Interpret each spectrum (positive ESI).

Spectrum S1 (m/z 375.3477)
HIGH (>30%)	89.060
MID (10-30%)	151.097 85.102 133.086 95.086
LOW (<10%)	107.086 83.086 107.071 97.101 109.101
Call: Main product ions: 151.097 C6H15O4+, 85.102 C6H13+. Ion C22H47O4+, likely [M+H]+ of C22H46O4; structure open. RT = 11.9 min.
Possible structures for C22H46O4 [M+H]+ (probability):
2-[2-(2-hexadecoxyethoxy)ethoxy]ethanol, CCCCCCCCCCCCCCCCOCCOCCOCCO 46%
something else 54%

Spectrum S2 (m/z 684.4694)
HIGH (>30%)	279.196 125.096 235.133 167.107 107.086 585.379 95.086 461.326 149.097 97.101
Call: Peaks explained: 279.196 C17H27O3+, 235.133 C14H19O3+, 125.096 C8H13O+. The ion is C37H66NO10+. RT = 12.0 min

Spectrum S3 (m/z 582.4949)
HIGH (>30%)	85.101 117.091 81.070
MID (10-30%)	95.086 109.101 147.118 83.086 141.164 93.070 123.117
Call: Peaks explained: 117.091 C6H13O2+, 85.101 C6H13+. Ion C31H68NO8+, likely [M+NH4]+ of C31H64O8; structure open. Class: Organooxygen compounds. RT = 12.0 min.
Possible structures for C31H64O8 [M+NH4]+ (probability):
CCCCCCCCCCOCC(C)OCC(C)OCC(C)OCC(C)OCC(C)OCC(C)OCC(C)O (in silico) 12%
something else 88%

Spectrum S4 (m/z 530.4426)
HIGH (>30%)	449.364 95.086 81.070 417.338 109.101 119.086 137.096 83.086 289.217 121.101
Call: Peaks explained: 449.364 C28H49O4+, 417.338 C27H45O3+, 95.086 C7H11+, 81.070 C6H9+. Ion C30H60NO6+, likely [M+NH4]+ of C30H56O6; structure open. RT = 12.0 min

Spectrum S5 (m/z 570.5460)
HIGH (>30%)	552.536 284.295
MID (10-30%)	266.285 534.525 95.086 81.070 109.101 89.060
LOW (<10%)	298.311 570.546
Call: Assigned ions: 552.536 C35H70NO3+, 534.525 C35H68NO2+, 284.295 C18H38NO+, 266.285 C18H36N+. Ion C35H72NO4+, likely [M+H]+ of C35H71NO4; structure open. RT = 12.0 min

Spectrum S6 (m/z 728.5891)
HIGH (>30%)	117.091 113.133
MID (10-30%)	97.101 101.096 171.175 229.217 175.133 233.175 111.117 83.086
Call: Ion C38H82NO11+, likely [M+NH4]+ of C38H78O11; structure open. Class: Organooxygen compounds. RT = 12.1 min.
Possible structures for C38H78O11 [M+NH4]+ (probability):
CCCCCCCCOC(C)COC(C)COC(C)COC(C)COC(C)COC(C)COC(C)COC(C)COC(C)COC(C)CO 16%
CCCCCCCCOCC(C)OCC(C)OCC(C)OCC(C)OCC(C)OCC(C)OCC(C)OCC(C)OCC(C)OCC(C)O (in silico) 11%
something else 73%

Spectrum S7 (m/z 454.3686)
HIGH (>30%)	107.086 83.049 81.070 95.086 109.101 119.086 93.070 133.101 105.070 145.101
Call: Fragments: 107.086 C8H11+, 95.086 C7H11+, 83.049 C5H7O+, 81.070 C6H9+. The ion is C30H48NO2+. RT = 12.1 min

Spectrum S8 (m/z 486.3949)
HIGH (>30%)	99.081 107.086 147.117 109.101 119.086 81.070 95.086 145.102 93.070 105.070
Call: Peaks explained: 147.117 C11H15+, 107.086 C8H11+, 99.081 C6H11O+. The ion is C31H52NO3+. RT = 12.1 min

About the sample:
Source given for the study: environmental samples
Acquired on: Q Exactive
Study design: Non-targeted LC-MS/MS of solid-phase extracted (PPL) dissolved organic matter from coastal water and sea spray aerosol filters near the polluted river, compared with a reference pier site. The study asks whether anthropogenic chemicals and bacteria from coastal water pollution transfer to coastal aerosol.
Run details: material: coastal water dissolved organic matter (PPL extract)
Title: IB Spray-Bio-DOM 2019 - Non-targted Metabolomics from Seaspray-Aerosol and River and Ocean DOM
